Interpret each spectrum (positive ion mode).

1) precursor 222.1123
105.0702 71 C8H9+
122.0967 12 C8H12N+
148.0756 100 C9H10NO+ (loss of C3H6O2)
162.0912 6 C10H12NO+ (loss of C2H4O2)
162.0994 3
176.1067 2
190.0862 11 C11H12NO2+ (loss of CH4O)
204.1014 5 C12H14NO2+ (loss of H2O)
208.0967 18 C11H14NO3+ (loss of CH2)
222.1120 85 C12H16NO3+ (precursor)
-> Ion C12H16NO3+, likely [M+H]+ of C12H15NO3; structure open. Likely class: Fatty Acyls. Elutes at 338 s.
Ranked candidates for C12H15NO3 [M+H]+: methyl 3-oxo-3-(2-phenylethylamino)propanoate, COC(=O)CC(=O)NCCc1ccccc1, p=0.18 | O=C(O)CCC(=O)NCCc1ccccc1, p=0.04 | something else, p=0.78

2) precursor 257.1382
123.0806 70 C8H11O+
137.0960 34 C9H13O+
161.0960 47 C11H13O+ (loss of C2H8O4)
165.0909 32 C10H13O2+ (loss of C3H8O3)
179.1066 100 C11H15O2+ (loss of C2H6O3)
189.0909 32 C12H13O2+ (loss of CH8O3)
207.1015 61 C12H15O3+ (loss of CH6O2)
216.0112 37
225.1121 37 C12H17O4+ (loss of CH4O)
239.1278 52 C13H19O4+ (loss of H2O)
-> Ion formula C13H21O5+; adduct and structure open. Elutes at 339 s.

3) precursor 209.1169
111.0443 100 C6H7O2+ (loss of C6H10O)
121.0650 10 C8H9O+ (loss of C4H8O2)
121.1013 26 C9H13+ (loss of C3H4O3)
135.0805 10 C9H11O+ (loss of C3H6O2)
149.0597 14 C9H9O2+ (loss of C3H8O)
149.0961 35 C10H13O+ (loss of C2H4O2)
163.1116 17 C11H15O+ (loss of CH2O2)
167.1066 14 C10H15O2+ (loss of C2H2O)
191.1066 21 C12H15O2+ (loss of H2O)
209.1174 35 C12H17O3+ (precursor)
-> Ion formula C12H17O3+; adduct and structure open. Elutes at 339 s.

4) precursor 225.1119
111.0444 17 C6H7O2+
119.0857 14 C9H11+
147.0804 14 C10H11O+ (loss of C2H6O3)
151.1117 14 C10H15O+ (loss of C2H2O3)
161.0960 45 C11H13O+ (loss of CH2O2 + H2O)
165.0910 20 C10H13O2+ (loss of C2H4O2)
179.1065 100 C11H15O2+ (loss of CH2O2)
189.0909 27 C12H13O2+ (loss of 2 H2O)
207.1015 42 C12H15O3+ (loss of H2O)
225.1119 37 C12H17O4+ (precursor)
-> Ion formula C12H17O4+; adduct and structure open. May be an in-source fragment of scan 2. Elutes at 341 s.

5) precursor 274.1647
111.0443 5 C6H7O2+
151.1118 4
161.0961 12 C11H13O+
179.1065 51 C11H15O2+ (loss of C2H9NO3)
189.0909 21 C12H13O2+ (loss of CH11NO3)
197.1172 6 C11H17O3+ (loss of C2H7NO2)
207.1014 46 C12H15O3+ (loss of CH9NO2)
225.1119 100 C12H17O4+ (loss of CH7NO)
239.1274 3
257.1382 6 C13H21O5+ (loss of NH3)
-> Ion C13H24NO5+, likely [M+NH4]+ of C13H20O5; structure open. Elutes at 343 s.
Ranked candidates for C13H20O5 [M+NH4]+: methyl 7-(3-hydroxy-2,5-dioxocyclopentyl)heptanoate, COC(=O)CCCCCCC1C(=O)CC(O)C1=O, p=0.21 | methyl 8-oxo-8-(5-oxooxolan-2-yl)octanoate, COC(=O)CCCCCCC(=O)C1CCC(=O)O1, p=0.05 | COC(=O)CCC(=O)CCCCC1CCC(=O)O1 (in silico), p=0.03 | something else, p=0.71

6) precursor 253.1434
95.0496 100 C6H7O+
113.0599 56 C6H9O2+
121.0650 38 C8H9O+
123.0806 29 C8H11O+
163.0753 42 C10H11O2+ (loss of C4H10O2)
193.0861 47 C11H13O3+ (loss of C3H8O)
217.1222 26 C14H17O2+ (loss of 2 H2O)
221.1171 54 C13H17O3+ (loss of CH4O)
235.1328 60 C14H19O3+ (loss of H2O)
253.1431 73 C14H21O4+ (precursor)
-> Ion formula C14H21O4+; adduct and structure open. Elutes at 343 s.

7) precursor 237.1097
149.0961 6 C10H13O+ (loss of CH5NaO3)
163.0753 6 C10H11O2+ (loss of CH7NaO2)
177.0545 4
177.0910 15 C11H13O2+ (loss of H5NaO2)
191.1066 10
205.0860 6
217.2653 6
219.1016 8
219.1380 5
237.1100 100 C11H18NaO4+ (precursor)
-> Ion formula C11H18NaO4+; adduct and structure open. Another ion of the same compound would help confirm this. Elutes at 344 s.

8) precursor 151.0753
67.0549 7 C5H7+ (loss of C4H4O2)
79.0548 7 C6H7+ (loss of C3H4O2)
81.0704 8 C6H9+ (loss of C3H2O2)
95.0860 19 C7H11+ (loss of C2O2)
105.0702 28 C8H9+ (loss of CH2O2)
107.0858 8 C8H11+ (loss of CO2)
123.0806 100 C8H11O+ (loss of CO)
133.0648 12 C9H9O+ (loss of H2O)
133.1012 9
151.0753 50 C9H11O2+ (precursor)
-> Ion formula C9H11O2+; adduct and structure open. Elutes at 345 s.

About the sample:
Study organism: Synechococcus and Environmental
Acquired on: Q-Exactive HF
Preparation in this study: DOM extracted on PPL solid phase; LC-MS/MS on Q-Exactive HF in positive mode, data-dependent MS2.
Study design: An interlaboratory comparison of dissolved organic matter (DOM) samples analysed by LC-MS/MS in one lab. Samples include environmental and Synechococcus-derived DOM extracts, with dilution or mixing series, plus blanks and a QC mix.
Method: Q-Exactive HF, positive mode, MS2
Data set: InterLab DOM Comparison Lab 8 - Raw and mzML files
